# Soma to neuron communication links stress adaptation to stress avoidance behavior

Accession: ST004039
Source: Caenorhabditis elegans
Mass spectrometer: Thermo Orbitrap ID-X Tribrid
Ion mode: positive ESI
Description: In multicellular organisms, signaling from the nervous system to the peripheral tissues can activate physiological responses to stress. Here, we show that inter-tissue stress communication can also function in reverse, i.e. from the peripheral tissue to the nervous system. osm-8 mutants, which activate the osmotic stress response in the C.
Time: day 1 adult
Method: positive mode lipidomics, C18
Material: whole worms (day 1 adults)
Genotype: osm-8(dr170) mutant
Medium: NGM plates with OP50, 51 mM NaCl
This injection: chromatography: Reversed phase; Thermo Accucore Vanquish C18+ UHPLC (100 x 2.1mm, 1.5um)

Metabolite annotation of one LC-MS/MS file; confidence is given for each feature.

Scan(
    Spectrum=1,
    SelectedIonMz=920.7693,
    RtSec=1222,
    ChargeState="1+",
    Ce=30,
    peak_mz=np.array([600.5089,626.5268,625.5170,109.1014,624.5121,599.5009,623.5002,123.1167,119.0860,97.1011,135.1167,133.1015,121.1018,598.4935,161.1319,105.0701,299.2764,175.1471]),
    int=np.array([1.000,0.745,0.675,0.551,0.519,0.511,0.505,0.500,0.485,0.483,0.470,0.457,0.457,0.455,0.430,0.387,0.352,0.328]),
    assignment=["C39H68O4+•","C41H70O4+•","C41H69O4+","C8H13+","","C39H67O4+","","C9H15+","C9H11+","C7H13+","C10H15+","C10H13+","C9H13+","C39H66O4+•","C12H17+","C8H9+","","C13H19+"]
)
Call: [M+NH4]+ of TG 56:8, C59H98O6 (rule-based lipid annotation).

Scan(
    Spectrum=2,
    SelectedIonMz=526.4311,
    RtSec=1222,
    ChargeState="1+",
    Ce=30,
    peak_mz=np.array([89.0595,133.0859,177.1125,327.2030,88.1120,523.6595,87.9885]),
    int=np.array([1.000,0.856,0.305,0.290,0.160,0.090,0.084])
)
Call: Ion C27H60NO8+, likely [M+NH4]+ of C27H56O8; structure open. Likely class: Organooxygen compounds.
Possible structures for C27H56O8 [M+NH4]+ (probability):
  CCCCCCCCCCCCCOCCOCCOCCOCCOCCOCCOCCO 19%
  CCCCCCCCCCCC(C)OCCOCCOCCOCCOCCOCCOCCO (in silico) 10%
  something else 71%

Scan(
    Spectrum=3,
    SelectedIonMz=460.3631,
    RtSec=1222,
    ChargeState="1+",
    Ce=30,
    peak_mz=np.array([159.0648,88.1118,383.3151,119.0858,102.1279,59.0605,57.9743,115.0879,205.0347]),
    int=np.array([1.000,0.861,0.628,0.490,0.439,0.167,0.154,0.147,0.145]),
    assignment=["C7H11O4+","","C23H43O4+ (C2H7NO2 lost)","C9H11+","","","","",""]
)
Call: Composition C25H50NO6+; not identified further.

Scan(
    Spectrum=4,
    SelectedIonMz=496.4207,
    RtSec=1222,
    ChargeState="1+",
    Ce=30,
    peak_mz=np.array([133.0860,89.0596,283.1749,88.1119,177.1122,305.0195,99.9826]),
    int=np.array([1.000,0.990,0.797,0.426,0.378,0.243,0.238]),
    assignment=["","","C12H27O7+","","","",""]
)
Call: Composition C26H58NO7+; not identified further.

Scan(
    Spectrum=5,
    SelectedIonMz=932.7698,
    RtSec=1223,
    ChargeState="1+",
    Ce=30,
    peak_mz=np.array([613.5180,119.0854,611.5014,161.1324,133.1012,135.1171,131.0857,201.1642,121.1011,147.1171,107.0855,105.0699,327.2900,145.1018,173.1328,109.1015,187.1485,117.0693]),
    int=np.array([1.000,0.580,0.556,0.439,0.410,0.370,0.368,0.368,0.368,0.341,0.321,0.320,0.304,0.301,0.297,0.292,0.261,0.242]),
    assignment=["C40H69O4+","C9H11+","C40H67O4+","C12H17+","C10H13+","C10H15+","C10H11+","C15H21+","C9H13+","C11H15+","C8H11+","C8H9+","","C11H13+","C13H17+","C8H13+","C14H19+","C9H9+"]
)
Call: Best ion formula, uncertain: C60H102NO6+.

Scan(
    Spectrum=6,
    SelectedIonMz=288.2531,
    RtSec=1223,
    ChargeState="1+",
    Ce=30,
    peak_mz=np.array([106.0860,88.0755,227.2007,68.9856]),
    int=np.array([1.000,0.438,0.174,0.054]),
    assignment=["C4H12NO2+ (C12H22O lost)","C4H10NO+","C14H27O2+ (C2H7NO lost)",""]
)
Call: Lauryl diethanolamide, CCCCCCCCCCCC(=O)N(CCO)CCO or a close isomer (C16H33NO3, [M+H]+). Likely class: Fatty Acyls.
Possible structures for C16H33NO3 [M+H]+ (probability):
  Lauryl diethanolamide, CCCCCCCCCCCC(=O)N(CCO)CCO 16%
  something else 84%

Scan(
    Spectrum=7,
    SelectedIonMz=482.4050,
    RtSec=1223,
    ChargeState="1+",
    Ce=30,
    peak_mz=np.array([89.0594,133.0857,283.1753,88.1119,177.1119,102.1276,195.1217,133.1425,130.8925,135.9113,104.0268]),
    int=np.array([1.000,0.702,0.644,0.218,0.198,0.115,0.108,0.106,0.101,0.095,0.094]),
    assignment=["","","C12H27O7+ (C13H29N lost)","","","","C8H19O5+","","","",""]
)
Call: Composition C25H56NO7+; not identified further. Likely class: Organooxygen compounds.

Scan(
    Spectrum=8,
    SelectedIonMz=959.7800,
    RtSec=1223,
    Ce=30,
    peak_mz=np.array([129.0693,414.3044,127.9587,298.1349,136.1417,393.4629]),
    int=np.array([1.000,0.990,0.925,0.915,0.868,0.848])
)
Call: No confident match or formula.

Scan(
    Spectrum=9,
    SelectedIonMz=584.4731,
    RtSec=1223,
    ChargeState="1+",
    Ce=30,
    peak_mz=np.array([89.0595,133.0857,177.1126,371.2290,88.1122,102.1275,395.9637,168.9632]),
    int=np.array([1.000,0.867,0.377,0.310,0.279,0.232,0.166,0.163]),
    assignment=["C4H9O2+","C6H13O3+","C8H17O4+","","","","",""]
)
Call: Composition C30H66NO9+; not identified further.

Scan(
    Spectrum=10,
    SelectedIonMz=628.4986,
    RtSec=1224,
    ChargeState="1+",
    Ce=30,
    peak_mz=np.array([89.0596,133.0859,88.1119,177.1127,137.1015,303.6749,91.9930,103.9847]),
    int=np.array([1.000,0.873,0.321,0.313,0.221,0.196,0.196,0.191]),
    assignment=["C4H9O2+","C6H13O3+","","C8H17O4+","","","",""]
)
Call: Composition C32H70NO10+; not identified further. Likely class: Organooxygen compounds.

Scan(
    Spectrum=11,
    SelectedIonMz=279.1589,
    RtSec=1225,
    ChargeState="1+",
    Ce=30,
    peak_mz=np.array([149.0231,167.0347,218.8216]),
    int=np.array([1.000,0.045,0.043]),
    assignment=["C8H5O3+ (C8H18O lost)","",""]
)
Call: Composition C16H23O4+; not identified further. Likely class: Benzene and substituted derivatives.
Possible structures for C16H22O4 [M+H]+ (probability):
  Diisobutyl phthalate, CC(C)COC(=O)c1ccccc1C(=O)OCC(C)C 26%
  Octyl hydrogen phthalate, CCCCCCCCOC(=O)c1ccccc1C(=O)O 8%
  Dibutyl phthalate, CCCCOC(=O)c1ccccc1C(=O)OCCCC 8%
  MEHP, CCCCC(CC)COC(=O)c1ccccc1C(=O)O 4%
  something else 54%

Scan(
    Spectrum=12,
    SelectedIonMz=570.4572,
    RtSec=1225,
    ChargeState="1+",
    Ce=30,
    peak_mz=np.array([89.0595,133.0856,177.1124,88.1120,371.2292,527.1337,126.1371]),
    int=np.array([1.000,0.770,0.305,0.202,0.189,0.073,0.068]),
    assignment=["C4H9O2+","C6H13O3+","C8H17O4+","","","",""]
)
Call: Composition C29H64NO9+; not identified further. Likely class: Organooxygen compounds.

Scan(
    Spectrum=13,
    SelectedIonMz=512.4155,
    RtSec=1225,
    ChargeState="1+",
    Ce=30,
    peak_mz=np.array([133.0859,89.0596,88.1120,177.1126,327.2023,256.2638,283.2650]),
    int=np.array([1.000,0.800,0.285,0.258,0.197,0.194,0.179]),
    assignment=["C6H13O3+","C4H9O2+","","C8H17O4+","","C16H34NO+",""]
)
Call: Composition C26H58NO8+; not identified further. Likely class: Organooxygen compounds.

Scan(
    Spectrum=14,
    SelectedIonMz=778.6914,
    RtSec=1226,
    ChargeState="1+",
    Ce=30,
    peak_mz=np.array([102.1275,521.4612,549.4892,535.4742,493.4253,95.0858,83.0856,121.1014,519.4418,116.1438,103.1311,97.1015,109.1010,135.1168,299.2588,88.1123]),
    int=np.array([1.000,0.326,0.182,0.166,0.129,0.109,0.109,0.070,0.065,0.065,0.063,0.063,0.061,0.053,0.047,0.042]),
    assignment=["","","","","C31H57O4+","C7H11+","C6H11+","C9H13+","","","","C7H13+","C8H13+","C10H15+","",""]
)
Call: Composition C48H92NO6+; not identified further. Likely class: Glycerolipids.

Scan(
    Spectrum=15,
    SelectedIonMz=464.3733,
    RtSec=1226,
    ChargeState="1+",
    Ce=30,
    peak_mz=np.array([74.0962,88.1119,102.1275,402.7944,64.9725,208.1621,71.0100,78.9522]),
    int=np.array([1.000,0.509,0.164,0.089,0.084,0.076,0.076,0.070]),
    assignment=["C4H12N+","C5H14N+","C6H16N+","","","","",""]
)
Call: Composition C28H50NO4+; not identified further.

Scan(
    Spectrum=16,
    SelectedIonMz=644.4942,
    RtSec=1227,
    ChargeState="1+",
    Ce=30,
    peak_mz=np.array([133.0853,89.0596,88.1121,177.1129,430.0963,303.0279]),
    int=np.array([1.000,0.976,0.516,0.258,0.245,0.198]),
    assignment=["C6H13O3+","C4H9O2+","","","",""]
)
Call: Composition C32H70NO11+; not identified further. Likely class: Organooxygen compounds.

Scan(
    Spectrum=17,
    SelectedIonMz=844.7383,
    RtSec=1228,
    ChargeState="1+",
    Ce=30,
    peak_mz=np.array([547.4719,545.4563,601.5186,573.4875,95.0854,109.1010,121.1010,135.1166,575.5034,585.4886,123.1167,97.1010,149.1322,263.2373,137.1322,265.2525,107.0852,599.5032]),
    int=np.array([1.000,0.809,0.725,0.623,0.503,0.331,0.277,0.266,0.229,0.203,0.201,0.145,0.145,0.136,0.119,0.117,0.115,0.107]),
    assignment=["C35H63O4+","C35H61O4+","C39H69O4+","C37H65O4+","C7H11+","C8H13+","C9H13+","C10H15+","C37H67O4+","","C9H15+","C7H13+","C11H17+","C18H31O+","C10H17+","C18H33O+","C8H11+","C39H67O4+"]
)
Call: Lipid: TG 50:4 (C53H94O6, [M+NH4]+).

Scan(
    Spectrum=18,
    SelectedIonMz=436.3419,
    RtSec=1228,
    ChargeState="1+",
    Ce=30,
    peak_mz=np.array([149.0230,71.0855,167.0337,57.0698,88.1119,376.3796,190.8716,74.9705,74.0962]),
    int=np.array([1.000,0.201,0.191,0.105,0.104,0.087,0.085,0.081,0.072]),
    assignment=["C8H5O3+","C5H11+","C8H7O4+","C4H9+","","","","",""]
)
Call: Ion C26H46NO4+, likely [M+NH4]+ of C26H42O4; structure open. Likely class: Benzene and substituted derivatives.
Possible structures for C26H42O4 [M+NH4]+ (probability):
  Dinonyl phthalate, CCCCCCCCCOC(=O)c1ccccc1C(=O)OCCCCCCCCC 11%
  Octyl decyl phthalate, CCCCCCCCCCOC(=O)c1ccccc1C(=O)OCCCCCCCC 5%
  1-O-heptyl 2-O-undecyl benzene-1,2-dicarboxylate, CCCCCCCCCCCOC(=O)c1ccccc1C(=O)OCCCCCCC 4%
  bis(2-ethylheptyl) benzene-1,2-dicarboxylate, CCCCCC(CC)COC(=O)c1ccccc1C(=O)OCC(CC)CCCCC 3%
  something else 77%

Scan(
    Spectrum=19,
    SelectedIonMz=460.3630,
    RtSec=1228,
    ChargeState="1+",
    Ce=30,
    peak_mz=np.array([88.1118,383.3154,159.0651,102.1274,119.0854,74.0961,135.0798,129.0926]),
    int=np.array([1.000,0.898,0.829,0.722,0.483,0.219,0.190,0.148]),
    assignment=["","C23H43O4+ (C2H7NO2 lost)","C7H11O4+","","C9H11+","","C9H11O+",""]
)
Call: Composition C25H50NO6+; not identified further.

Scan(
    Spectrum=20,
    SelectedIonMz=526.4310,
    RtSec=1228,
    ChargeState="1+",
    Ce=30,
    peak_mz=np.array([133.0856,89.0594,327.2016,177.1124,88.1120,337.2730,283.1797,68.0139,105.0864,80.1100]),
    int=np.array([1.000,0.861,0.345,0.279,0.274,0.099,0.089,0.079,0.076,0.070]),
    assignment=["","","C14H31O8+ (C13H29N lost)","","","","","","",""]
)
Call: Composition C27H60NO8+; not identified further.
